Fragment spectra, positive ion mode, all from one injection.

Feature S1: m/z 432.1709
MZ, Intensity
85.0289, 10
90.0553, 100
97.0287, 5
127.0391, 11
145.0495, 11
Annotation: The ion is best explained as C15H30NO13+. tR 1.8 min.
Annotated peaks: 85.0289 = C4H5O2+ | 97.0287 = C5H5O2+ | 127.0391 = C6H7O3+ | 145.0495 = C6H9O4+

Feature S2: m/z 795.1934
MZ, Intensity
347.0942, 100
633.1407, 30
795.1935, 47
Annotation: Composition C33H40NaO21+; not identified further. tR 3.2 min.
Annotated peaks: 347.0942 = C12H20NaO10+ | 633.1407 = C27H30NaO16+ | 795.1935 = C33H40NaO21+ precursor

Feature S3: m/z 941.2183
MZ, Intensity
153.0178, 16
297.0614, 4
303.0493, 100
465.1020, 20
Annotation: Composition C40H45O26+; not identified further. Likely class: Flavonoids. tR 2.8 min.
Annotated peaks: 153.0178 = C7H5O4+ | 297.0614 = C13H13O8+ | 303.0493 = C15H11O7+ | 465.1020 = C21H21O12+

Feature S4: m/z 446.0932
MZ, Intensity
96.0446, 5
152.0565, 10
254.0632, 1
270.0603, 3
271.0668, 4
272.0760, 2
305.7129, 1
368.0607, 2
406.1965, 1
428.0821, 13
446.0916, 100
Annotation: Formula C19H14ClF2N7O2 ([M+H]+), rings plus double bonds: 15. No structure assigned. tR 1.9 min.
Annotated peaks: 152.0565 = C5H6N5O+ | 270.0603 = C12H11ClF2N3+ | 428.0821 = C19H13ClF2N7O+ (H2O lost) | 446.0916 = C19H15ClF2N7O2+ precursor

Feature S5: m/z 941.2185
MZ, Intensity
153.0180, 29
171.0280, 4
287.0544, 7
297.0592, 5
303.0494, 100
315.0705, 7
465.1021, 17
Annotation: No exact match. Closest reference: Quercetin 3-O-beta-D-glucose-7-O-beta-D-gentiobioside, O=c1c(OC2OC(CO)C(O)C(O)C2O)c(-c2ccc(O)c(O)c2)oc2cc(OC3OC(COC4OC(CO)C(O)C(O)C4O)C(O)C(O)C3O)cc(O)c12 ([M+H]+ 789.2084), shifted by +152.0110 (+C7H4O4). Formula C40H44O26, [M+H]+. The link is tentative. tR 1.9 min.
Annotated peaks: 153.0180 = C7H5O4+ | 303.0494 = C15H11O7+ | 315.0705 = C13H15O9+ | 465.1021 = C21H21O12+

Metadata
Species: Adromischus cristatus
MS platform: Orbitrap Fusion
This injection: material: flower; setting: botanical garden, adult live plants
Title: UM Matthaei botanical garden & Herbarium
